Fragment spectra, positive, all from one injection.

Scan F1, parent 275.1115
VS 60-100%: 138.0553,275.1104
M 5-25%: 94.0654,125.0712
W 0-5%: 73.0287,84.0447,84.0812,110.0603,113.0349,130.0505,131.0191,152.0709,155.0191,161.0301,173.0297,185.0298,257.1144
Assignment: Ion formula C11H16N4NaO3+; adduct and structure open. This ion alone may not settle the call. Estimated probability 0.91. Retention 80 s.
Peaks: 275.1104 = C11H16N4NaO3+ precursor | 138.0553 = C7H8NO2+ | 125.0712 = C6H9N2O+ | 94.0654 = C6H8N+

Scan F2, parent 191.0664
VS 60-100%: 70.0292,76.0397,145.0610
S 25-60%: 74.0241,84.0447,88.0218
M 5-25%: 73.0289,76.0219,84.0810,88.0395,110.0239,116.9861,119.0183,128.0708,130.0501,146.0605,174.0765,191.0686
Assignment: Ion formula C6H11N2O5+; adduct and structure open. Possibly formed in the source. Estimated probability 1.00. Retention 90 s.
Peaks: 191.0686 = C6H11N2O5+ precursor | 145.0610 = C5H9N2O3+ loss of CH2O2 | 130.0501 = C5H8NO3+ loss of CH3NO2 | 110.0239 = C5H4NO2+ loss of CH7NO3 | 88.0395 = C3H6NO2+ | 84.0810 = C5H10N+ | 84.0447 = C4H6NO+ | 76.0397 = C2H6NO2+ | 74.0241 = C2H4NO2+ | 73.0289 = C3H5O2+ | 70.0292 = C3H4NO+

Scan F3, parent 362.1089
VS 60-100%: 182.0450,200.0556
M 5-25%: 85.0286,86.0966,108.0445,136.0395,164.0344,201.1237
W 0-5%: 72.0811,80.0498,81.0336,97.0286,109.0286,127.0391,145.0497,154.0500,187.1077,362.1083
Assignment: Ion formula C14H20NO10+; adduct and structure open. Estimated probability 1.00. Retention 313 s.
Peaks: 362.1083 = C14H20NO10+ precursor | 200.0556 = C8H10NO5+ | 182.0450 = C8H8NO4+ | 164.0344 = C8H6NO3+ | 136.0395 = C7H6NO2+ | 108.0445 = C6H6NO+ | 97.0286 = C5H5O2+ | 86.0966 = C5H12N+ | 85.0286 = C4H5O2+

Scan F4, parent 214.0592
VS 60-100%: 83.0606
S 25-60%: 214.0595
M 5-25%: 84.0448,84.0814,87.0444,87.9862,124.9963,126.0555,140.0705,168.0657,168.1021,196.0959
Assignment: Likely formula C6H13N3O3 ([M+K]+, ion C6H13KN3O3+). Estimated probability 0.91. Retention 67 s.
Chance of each structure for C6H13N3O3 [M+K]+: Citrulline, NC(=O)NCCCC(N)C(=O)O, p=0.36 | something else, p=0.64
Peaks: 214.0595 = C6H13KN3O3+ precursor | 126.0555 = C6H8NO2+ loss of H5KN2O | 87.0444 = C4H7O2+ | 84.0814 = C5H10N+ | 84.0448 = C4H6NO+ | 83.0606 = C4H7N2+

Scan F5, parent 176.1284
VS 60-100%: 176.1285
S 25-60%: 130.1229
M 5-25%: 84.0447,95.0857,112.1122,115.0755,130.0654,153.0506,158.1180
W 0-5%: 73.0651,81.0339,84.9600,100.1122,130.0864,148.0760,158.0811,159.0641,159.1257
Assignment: Likely formula C8H17NO3 ([M+H]+, ion C8H18NO3+). Estimated probability 0.93. Retention 123 s.
Peaks: 176.1285 = C8H18NO3+ precursor | 158.1180 = C8H16NO2+ loss of H2O | 130.1229 = C7H16NO+ loss of CH2O2 | 130.0864 = C6H12NO2+ loss of C2H6O | 115.0755 = C6H11O2+ loss of C2H7NO | 112.1122 = C7H14N+ loss of CH2O2 + H2O | 100.1122 = C6H14N+ loss of C2H4O3 | 95.0857 = C7H11+ loss of CH7NO3 | 84.0447 = C4H6NO+ loss of C4H12O2 | 81.0339 = C5H5O+ loss of C3H13NO2 | 73.0651 = C4H9O+

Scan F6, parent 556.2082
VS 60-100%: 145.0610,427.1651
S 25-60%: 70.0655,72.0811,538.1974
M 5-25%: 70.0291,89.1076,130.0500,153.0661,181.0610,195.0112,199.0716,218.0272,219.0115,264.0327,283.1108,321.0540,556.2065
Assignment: Likely formula C23H33N5O9S ([M+H]+, ion C23H34N5O9S+). Class: Carboxylic acids and derivatives. Estimated probability 0.91. Retention 445 s.
Peaks: 556.2065 = C23H34N5O9S+ precursor | 538.1974 = C23H32N5O8S+ loss of H2O | 427.1651 = C18H27N4O6S+ | 321.0540 = C14H13N2O5S+ | 264.0327 = C12H10NO4S+ | 219.0115 = C11H7O3S+ | 218.0272 = C11H8NO2S+ | 199.0716 = C8H11N2O4+ | 195.0112 = C9H7O3S+ | 181.0610 = C8H9N2O3+ | 153.0661 = C7H9N2O2+ | 145.0610 = C5H9N2O3+ | 130.0500 = C5H8NO3+ | 89.1076 = C4H13N2+ | 72.0811 = C4H10N+ | 70.0655 = C4H8N+ | 70.0291 = C3H4NO+

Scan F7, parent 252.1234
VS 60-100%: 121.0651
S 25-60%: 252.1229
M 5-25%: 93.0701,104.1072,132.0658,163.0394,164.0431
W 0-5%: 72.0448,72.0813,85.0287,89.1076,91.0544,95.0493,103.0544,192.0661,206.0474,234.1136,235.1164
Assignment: Ion formula C13H18NO4+; adduct and structure open. Estimated probability 0.99. Retention 121 s.
Peaks: 252.1229 = C13H18NO4+ precursor | 163.0394 = C9H7O3+ loss of C4H11NO | 132.0658 = C5H10NO3+ | 121.0651 = C8H9O+ | 104.1072 = C5H14NO+ | 93.0701 = C7H9+

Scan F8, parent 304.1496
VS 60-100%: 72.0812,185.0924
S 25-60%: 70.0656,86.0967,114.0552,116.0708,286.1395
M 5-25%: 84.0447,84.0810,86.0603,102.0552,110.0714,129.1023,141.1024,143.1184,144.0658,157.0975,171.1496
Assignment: Likely formula C12H21N3O6 ([M+H]+, ion C12H22N3O6+). Estimated probability 0.97. Retention 72 s.
Chance of each structure for C12H21N3O6 [M+H]+: Nicotianamine, NC(CCNC(CCN1CCC1C(=O)O)C(=O)O)C(=O)O, p=0.48 | something else, p=0.52
Peaks: 286.1395 = C12H20N3O5+ loss of H2O | 185.0924 = C8H13N2O3+ | 171.1496 = C9H19N2O+ | 157.0975 = C7H13N2O2+ | 144.0658 = C6H10NO3+ | 143.1184 = C7H15N2O+ | 141.1024 = C7H13N2O+ | 129.1023 = C6H13N2O+ | 116.0708 = C5H10NO2+ | 114.0552 = C5H8NO2+ | 110.0714 = C5H8N3+ | 102.0552 = C4H8NO2+ | 86.0967 = C5H12N+ | 86.0603 = C4H8NO+ | 84.0810 = C5H10N+ | 84.0447 = C4H6NO+ | 72.0812 = C4H10N+ | 70.0656 = C4H8N+

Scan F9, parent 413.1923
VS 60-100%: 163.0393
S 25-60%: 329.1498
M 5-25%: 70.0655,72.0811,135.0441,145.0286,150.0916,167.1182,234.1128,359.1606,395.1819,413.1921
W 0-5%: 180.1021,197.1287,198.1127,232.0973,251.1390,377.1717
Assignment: Likely formula C19H28N2O8 ([M+H]+, ion C19H29N2O8+). Estimated probability 0.97. Retention 441 s.
Chance of each structure for C19H28N2O8 [M+H]+: O=C(C=Cc1ccc(O)c(O)c1)NCCCCNCC(=O)C(O)C(O)C(O)CO (in silico), p=0.17 | something else, p=0.83
Peaks: 413.1921 = C19H29N2O8+ precursor | 395.1819 = C19H27N2O7+ loss of H2O | 359.1606 = C19H23N2O5+ loss of 3 H2O | 329.1498 = C18H21N2O4+ loss of CH8O4 | 234.1128 = C13H16NO3+ | 167.1182 = C9H15N2O+ | 163.0393 = C9H7O3+ | 150.0916 = C9H12NO+ | 145.0286 = C9H5O2+ | 135.0441 = C8H7O2+ | 72.0811 = C4H10N+ | 70.0655 = C4H8N+

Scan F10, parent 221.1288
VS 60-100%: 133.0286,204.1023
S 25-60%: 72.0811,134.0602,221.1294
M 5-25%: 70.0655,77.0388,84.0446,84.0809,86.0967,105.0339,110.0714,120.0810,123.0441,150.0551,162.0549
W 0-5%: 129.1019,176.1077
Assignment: Ion formula C12H17N2O2+; adduct and structure open. Estimated probability 0.99. Retention 440 s.
Peaks: 221.1294 = C12H17N2O2+ precursor | 204.1023 = C12H14NO2+ loss of NH3 | 176.1077 = C11H14NO+ loss of CH3NO | 162.0549 = C9H8NO2+ loss of C3H9N | 150.0551 = C8H8NO2+ loss of C4H9N | 134.0602 = C8H8NO+ loss of C4H9NO | 133.0286 = C8H5O2+ loss of C4H12N2 | 129.1019 = C6H13N2O+ loss of C6H4O | 123.0441 = C7H7O2+ loss of C5H10N2 | 120.0810 = C8H10N+ | 105.0339 = C7H5O+ | 86.0967 = C5H12N+ | 84.0809 = C5H10N+ | 84.0446 = C4H6NO+ | 77.0388 = C6H5+ | 72.0811 = C4H10N+ | 70.0655 = C4H8N+

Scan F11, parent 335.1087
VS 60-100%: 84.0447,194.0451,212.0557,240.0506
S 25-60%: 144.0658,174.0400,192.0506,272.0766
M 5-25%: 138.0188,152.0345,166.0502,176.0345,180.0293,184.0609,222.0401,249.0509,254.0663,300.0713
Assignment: Tentative composition C12H19N2O9+. Estimated probability 0.85. Retention 316 s.
Peaks: 300.0713 = C12H14NO8+ loss of H2O + NH3 | 272.0766 = C11H14NO7+ loss of CH5NO2 | 254.0663 = C11H12NO6+ loss of CH7NO3 | 249.0509 = C11H9N2O5+ loss of CH10O4 | 240.0506 = C10H10NO6+ loss of C2H9NO3 | 222.0401 = C10H8NO5+ | 212.0557 = C9H10NO5+ | 194.0451 = C9H8NO4+ | 192.0506 = C6H10NO6+ | 184.0609 = C8H10NO4+ | 180.0293 = C8H6NO4+ | 176.0345 = C9H6NO3+ | 174.0400 = C6H8NO5+ | 166.0502 = C8H8NO3+ | 152.0345 = C7H6NO3+ | 144.0658 = C6H10NO3+ | 138.0188 = C6H4NO3+ | 84.0447 = C4H6NO+

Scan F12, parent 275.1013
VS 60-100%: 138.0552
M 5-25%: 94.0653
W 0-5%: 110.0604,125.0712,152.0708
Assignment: Ion formula C14H15N2O4+; adduct and structure open. Estimated probability 1.00. Retention 77 s.
Peaks: 138.0552 = C7H8NO2+ | 125.0712 = C6H9N2O+ | 94.0653 = C6H8N+

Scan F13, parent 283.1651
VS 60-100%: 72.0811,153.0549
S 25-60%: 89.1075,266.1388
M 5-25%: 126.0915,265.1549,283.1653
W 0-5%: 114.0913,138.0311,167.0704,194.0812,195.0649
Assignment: Likely formula C14H22N2O4 ([M+H]+, ion C14H23N2O4+). Class: Phenols. Estimated probability 1.00. Retention 408 s.
Peaks: 283.1653 = C14H23N2O4+ precursor | 266.1388 = C14H20NO4+ loss of NH3 | 265.1549 = C14H21N2O3+ loss of H2O | 153.0549 = C8H9O3+ | 126.0915 = C7H12NO+ | 89.1075 = C4H13N2+ | 72.0811 = C4H10N+

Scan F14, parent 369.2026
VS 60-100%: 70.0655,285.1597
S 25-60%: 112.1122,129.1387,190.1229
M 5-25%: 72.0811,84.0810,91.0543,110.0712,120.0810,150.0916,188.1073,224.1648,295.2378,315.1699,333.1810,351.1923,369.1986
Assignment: Likely formula C18H28N2O6 ([M+H]+, ion C18H29N2O6+). Class: Benzene and substituted derivatives. Estimated probability 0.89. Retention 435 s.
Chance of each structure for C18H28N2O6 [M+H]+: O=C(Cc1ccccc1)NCCCCNCC(=O)C(O)C(O)C(O)CO (in silico), p=0.20 | something else, p=0.80
Peaks: 369.1986 = C18H29N2O6+ precursor | 351.1923 = C18H27N2O5+ loss of H2O | 333.1810 = C18H25N2O4+ loss of 2 H2O | 315.1699 = C18H23N2O3+ loss of 3 H2O | 285.1597 = C17H21N2O2+ loss of CH8O4 | 224.1648 = C13H22NO2+ | 190.1229 = C12H16NO+ | 188.1073 = C12H14NO+ | 150.0916 = C9H12NO+ | 129.1387 = C7H17N2+ | 120.0810 = C8H10N+ | 112.1122 = C7H14N+ | 91.0543 = C7H7+ | 84.0810 = C5H10N+ | 72.0811 = C4H10N+ | 70.0655 = C4H8N+

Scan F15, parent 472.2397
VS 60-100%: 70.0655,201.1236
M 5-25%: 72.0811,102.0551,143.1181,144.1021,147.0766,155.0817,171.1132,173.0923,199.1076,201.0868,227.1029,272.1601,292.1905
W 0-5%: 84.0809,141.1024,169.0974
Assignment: Likely formula C20H33N5O8 ([M+H]+, ion C20H34N5O8+). Estimated probability 0.93. Retention 440 s.
Peaks: 292.1905 = C17H26NO3+ | 272.1601 = C12H22N3O4+ | 227.1029 = C10H15N2O4+ | 201.1236 = C9H17N2O3+ | 201.0868 = C8H13N2O4+ | 199.1076 = C9H15N2O3+ | 173.0923 = C7H13N2O3+ | 171.1132 = C8H15N2O2+ | 169.0974 = C8H13N2O2+ | 155.0817 = C7H11N2O2+ | 147.0766 = C5H11N2O3+ | 144.1021 = C7H14NO2+ | 143.1181 = C7H15N2O+ | 141.1024 = C7H13N2O+ | 102.0551 = C4H8NO2+ | 84.0809 = C5H10N+ | 72.0811 = C4H10N+ | 70.0655 = C4H8N+

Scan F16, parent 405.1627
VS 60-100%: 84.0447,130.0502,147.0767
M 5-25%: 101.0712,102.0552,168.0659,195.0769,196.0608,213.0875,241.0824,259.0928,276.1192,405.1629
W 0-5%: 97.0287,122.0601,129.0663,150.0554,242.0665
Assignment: Likely formula C15H24N4O9 ([M+H]+, ion C15H25N4O9+). Estimated probability 0.99. Retention 182 s.
Chance of each structure for C15H24N4O9 [M+H]+: NC(=O)CCC(NC(=O)CCC(NC(=O)CCC(N)C(=O)O)C(=O)O)C(=O)O, p=0.44 | something else, p=0.56
Peaks: 405.1629 = C15H25N4O9+ precursor | 276.1192 = C10H18N3O6+ | 259.0928 = C10H15N2O6+ | 241.0824 = C10H13N2O5+ | 213.0875 = C9H13N2O4+ | 196.0608 = C9H10NO4+ | 195.0769 = C9H11N2O3+ | 168.0659 = C8H10NO3+ | 147.0767 = C5H11N2O3+ | 130.0502 = C5H8NO3+ | 102.0552 = C4H8NO2+ | 101.0712 = C4H9N2O+ | 84.0447 = C4H6NO+

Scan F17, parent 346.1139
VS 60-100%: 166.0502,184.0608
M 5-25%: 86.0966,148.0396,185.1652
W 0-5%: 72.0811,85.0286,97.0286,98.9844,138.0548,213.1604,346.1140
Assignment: Ion formula C14H20NO9+; adduct and structure open. Estimated probability 1.00. Retention 255 s.
Peaks: 346.1140 = C14H20NO9+ precursor | 184.0608 = C8H10NO4+ | 166.0502 = C8H8NO3+ | 148.0396 = C8H6NO2+ | 86.0966 = C5H12N+

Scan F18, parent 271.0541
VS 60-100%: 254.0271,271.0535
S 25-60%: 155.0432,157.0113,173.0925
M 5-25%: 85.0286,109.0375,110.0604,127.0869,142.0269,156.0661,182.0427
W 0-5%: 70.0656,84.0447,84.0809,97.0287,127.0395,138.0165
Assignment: Likely formula C8H12N2O7 ([M+Na]+, ion C8H12N2NaO7+). Estimated probability 0.96. Retention 163 s.
Chance of each structure for C8H12N2O7 [M+Na]+: NC(=O)CC(NC(=O)COCC(=O)O)C(=O)O (in silico), p=0.08 | NC(=O)CC(NC(=O)C(O)CC(=O)O)C(=O)O (in silico), p=0.05 | something else, p=0.87
Peaks: 271.0535 = C8H12N2NaO7+ precursor | 254.0271 = C8H9NNaO7+ loss of NH3 | 182.0427 = C6H9NNaO4+ loss of C2H3NO3 | 157.0113 = C4H6NaO5+ | 156.0661 = C7H10NO3+ | 155.0432 = C4H8N2NaO3+ | 138.0165 = C4H5NNaO3+ | 127.0395 = C6H7O3+ | 110.0604 = C6H8NO+ | 109.0375 = C3H6N2NaO+ | 97.0287 = C5H5O2+ | 85.0286 = C4H5O2+ | 84.0809 = C5H10N+ | 84.0447 = C4H6NO+ | 70.0656 = C4H8N+

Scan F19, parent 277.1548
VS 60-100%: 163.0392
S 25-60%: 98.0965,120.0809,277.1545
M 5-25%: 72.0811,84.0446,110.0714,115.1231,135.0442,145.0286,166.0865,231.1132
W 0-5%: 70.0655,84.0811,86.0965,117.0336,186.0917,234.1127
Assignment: Tentative composition C15H21N2O3+. Estimated probability 0.81. Retention 437 s.
Chance of each structure for C15H20N2O3 [M+H]+: CN1CCC(NC(=O)C=Cc2ccc(O)c(O)c2)CC1 (in silico), p=0.12 | something else, p=0.88
Peaks: 277.1545 = C15H21N2O3+ precursor | 234.1127 = C13H16NO3+ loss of C2H5N | 231.1132 = C13H15N2O2+ loss of C2H6O | 166.0865 = C9H12NO2+ | 163.0392 = C9H7O3+ | 145.0286 = C9H5O2+ | 135.0442 = C8H7O2+ | 120.0809 = C8H10N+ | 115.1231 = C6H15N2+ | 98.0965 = C6H12N+ | 84.0446 = C4H6NO+ | 72.0811 = C4H10N+ | 70.0655 = C4H8N+

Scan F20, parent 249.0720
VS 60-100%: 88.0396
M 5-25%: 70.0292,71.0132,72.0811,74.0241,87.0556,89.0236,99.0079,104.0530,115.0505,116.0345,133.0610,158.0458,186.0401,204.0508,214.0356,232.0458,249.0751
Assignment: Likely formula C8H12N2O7 ([M+H]+, ion C8H13N2O7+). Estimated probability 0.99. Retention 214 s.
Chance of each structure for C8H12N2O7 [M+H]+: NC(=O)CC(NC(=O)C(O)CC(=O)O)C(=O)O (in silico), p=0.08 | NC(=O)CC(NC(=O)CC(O)C(=O)O)C(=O)O (in silico), p=0.07 | Aspartyl-Aspartate, NC(CC(=O)O)C(=O)NC(CC(=O)O)C(=O)O, p=0.06 | something else, p=0.79
Peaks: 249.0751 = C8H13N2O7+ precursor | 232.0458 = C8H10NO7+ loss of NH3 | 214.0356 = C8H8NO6+ loss of H2O + NH3 | 204.0508 = C7H10NO6+ loss of CH3NO | 186.0401 = C7H8NO5+ loss of CH5NO2 | 158.0458 = C6H8NO4+ loss of C2H5NO3 | 133.0610 = C4H9N2O3+ | 116.0345 = C4H6NO3+ | 115.0505 = C4H7N2O2+ | 99.0079 = C4H3O3+ | 89.0236 = C3H5O3+ | 88.0396 = C3H6NO2+ | 87.0556 = C3H7N2O+ | 74.0241 = C2H4NO2+ | 72.0811 = C4H10N+ | 71.0132 = C3H3O2+ | 70.0292 = C3H4NO+

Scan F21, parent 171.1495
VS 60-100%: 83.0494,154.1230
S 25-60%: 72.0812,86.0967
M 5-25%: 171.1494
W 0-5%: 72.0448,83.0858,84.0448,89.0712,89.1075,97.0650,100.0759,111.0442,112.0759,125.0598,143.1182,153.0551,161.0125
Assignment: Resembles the [M+H]+ spectrum of N1-Acetylspermidine (CC(=O)NCCCNCCCCN, m/z 188.1757); the precursor differs by -H3N. 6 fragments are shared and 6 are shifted. That gives C9H19N2O+. The formula is firmer than the structure. Retention 189 s.
Peaks: 171.1494 = C9H19N2O+ precursor | 154.1230 = C9H16NO+ loss of NH3 | 143.1182 = C7H15N2O+ loss of C2H4 | 112.0759 = C6H10NO+ loss of C3H9N | 100.0759 = C5H10NO+ loss of C4H9N | 97.0650 = C6H9O+ loss of C3H10N2 | 86.0967 = C5H12N+ loss of C4H7NO | 84.0448 = C4H6NO+ loss of C5H13N | 83.0494 = C5H7O+ loss of C4H12N2 | 72.0812 = C4H10N+ loss of C5H9NO | 72.0448 = C3H6NO+ loss of C6H13N

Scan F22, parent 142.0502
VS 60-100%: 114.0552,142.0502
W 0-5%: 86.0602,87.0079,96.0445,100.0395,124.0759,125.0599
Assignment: Tentative composition C6H8NO3+. Estimated probability 0.66. Retention 227 s.
Peaks: 142.0502 = C6H8NO3+ precursor | 114.0552 = C5H8NO2+ loss of CO

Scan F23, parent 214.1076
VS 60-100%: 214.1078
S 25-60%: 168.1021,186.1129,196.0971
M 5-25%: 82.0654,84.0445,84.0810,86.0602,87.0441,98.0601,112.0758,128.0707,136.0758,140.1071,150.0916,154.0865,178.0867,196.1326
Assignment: Ion formula C10H16NO4+; adduct and structure open. Estimated probability 1.00. Retention 403 s.
Peaks: 214.1078 = C10H16NO4+ precursor | 196.0971 = C10H14NO3+ loss of H2O | 186.1129 = C9H16NO3+ loss of CO | 178.0867 = C10H12NO2+ loss of 2 H2O | 168.1021 = C9H14NO2+ loss of CH2O2 | 154.0865 = C8H12NO2+ loss of C2H4O2 | 150.0916 = C9H12NO+ loss of CH2O2 + H2O | 140.1071 = C8H14NO+ loss of C2H2O3 | 136.0758 = C8H10NO+ loss of C2H6O3 | 128.0707 = C6H10NO2+ loss of C4H6O2 | 112.0758 = C6H10NO+ | 98.0601 = C5H8NO+ | 87.0441 = C4H7O2+ | 86.0602 = C4H8NO+ | 84.0810 = C5H10N+ | 84.0445 = C4H6NO+ | 82.0654 = C5H8N+

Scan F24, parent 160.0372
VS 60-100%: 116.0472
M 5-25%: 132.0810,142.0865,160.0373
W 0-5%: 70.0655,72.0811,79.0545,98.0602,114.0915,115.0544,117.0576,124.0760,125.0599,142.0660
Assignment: Likely formula C7H7NO2 ([M+Na]+, ion C7H7NNaO2+). Estimated probability 0.96. Retention 76 s.
Chance of each structure for C7H7NO2 [M+Na]+: 2-Pyridylacetic acid, O=C(O)Cc1ccccn1, p=0.12 | 6-methylpyridine-2-carboxylic acid, Cc1cccc(C(=O)O)n1, p=0.06 | something else, p=0.82
Peaks: 160.0373 = C7H7NNaO2+ precursor | 116.0472 = C6H7NNa+ loss of CO2

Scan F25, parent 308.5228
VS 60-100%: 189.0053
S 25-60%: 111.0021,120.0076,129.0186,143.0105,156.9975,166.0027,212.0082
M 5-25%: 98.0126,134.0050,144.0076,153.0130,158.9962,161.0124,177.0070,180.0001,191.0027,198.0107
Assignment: No confident match or formula. Retention 268 s.

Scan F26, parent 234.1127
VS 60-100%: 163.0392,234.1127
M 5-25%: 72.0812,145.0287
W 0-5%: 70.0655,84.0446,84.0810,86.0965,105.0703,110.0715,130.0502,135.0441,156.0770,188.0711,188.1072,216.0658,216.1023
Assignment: Ion formula C13H16NO3+; adduct and structure open. Estimated probability 0.98. Retention 431 s.
Peaks: 234.1127 = C13H16NO3+ precursor | 163.0392 = C9H7O3+ loss of C4H9N | 145.0287 = C9H5O2+ loss of C4H11NO | 135.0441 = C8H7O2+ loss of C5H9NO | 72.0812 = C4H10N+ | 70.0655 = C4H8N+

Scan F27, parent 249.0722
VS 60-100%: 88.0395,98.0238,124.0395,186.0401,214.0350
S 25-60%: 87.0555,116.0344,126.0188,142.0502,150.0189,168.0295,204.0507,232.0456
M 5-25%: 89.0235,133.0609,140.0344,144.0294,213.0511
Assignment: Likely formula C8H12N2O7 ([M+H]+, ion C8H13N2O7+). Estimated probability 1.00. Retention 164 s.
Chance of each structure for C8H12N2O7 [M+H]+: NC(=O)CC(NC(=O)C(O)CC(=O)O)C(=O)O (in silico), p=0.20 | Aspartyl-Aspartate, NC(CC(=O)O)C(=O)NC(CC(=O)O)C(=O)O, p=0.06 | something else, p=0.74
Peaks: 232.0456 = C8H10NO7+ loss of NH3 | 214.0350 = C8H8NO6+ loss of H2O + NH3 | 213.0511 = C8H9N2O5+ loss of 2 H2O | 204.0507 = C7H10NO6+ loss of CH3NO | 186.0401 = C7H8NO5+ loss of CH5NO2 | 168.0295 = C7H6NO4+ loss of CH7NO3 | 150.0189 = C7H4NO3+ loss of CH9NO4 | 144.0294 = C5H6NO4+ | 142.0502 = C6H8NO3+ | 140.0344 = C6H6NO3+ | 133.0609 = C4H9N2O3+ | 126.0188 = C5H4NO3+ | 124.0395 = C6H6NO2+ | 116.0344 = C4H6NO3+ | 98.0238 = C4H4NO2+ | 89.0235 = C3H5O3+ | 88.0395 = C3H6NO2+ | 87.0555 = C3H7N2O+

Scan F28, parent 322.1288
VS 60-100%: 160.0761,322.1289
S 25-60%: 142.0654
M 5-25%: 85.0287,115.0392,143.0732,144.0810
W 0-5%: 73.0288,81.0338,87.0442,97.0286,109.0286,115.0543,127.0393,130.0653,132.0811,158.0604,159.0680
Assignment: Ion formula C16H20NO6+; adduct and structure open. Estimated probability 1.00. Retention 205 s.
Peaks: 322.1289 = C16H20NO6+ precursor | 160.0761 = C10H10NO+ | 158.0604 = C10H8NO+ | 144.0810 = C10H10N+ | 142.0654 = C10H8N+ | 132.0811 = C9H10N+ | 115.0392 = C5H7O3+ | 97.0286 = C5H5O2+ | 85.0287 = C4H5O2+

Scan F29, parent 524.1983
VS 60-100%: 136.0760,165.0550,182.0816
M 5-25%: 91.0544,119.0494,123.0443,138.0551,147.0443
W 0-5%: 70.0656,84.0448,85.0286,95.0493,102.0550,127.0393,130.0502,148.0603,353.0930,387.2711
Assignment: Level 4: C21H34NO14+. Retention 75 s.
Peaks: 182.0816 = C9H12NO3+ | 165.0550 = C9H9O3+ | 147.0443 = C9H7O2+ | 123.0443 = C7H7O2+ | 119.0494 = C8H7O+ | 91.0544 = C7H7+

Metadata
Organism: Solanum lycopersicum
Instrument: Q Exactive
Extract: methanol-water (1:1)
Method: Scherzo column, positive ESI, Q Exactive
Material: Skin
Title: Tomato Endophyte Positive Mode
Keywords: Tomato, Endophyte
Repository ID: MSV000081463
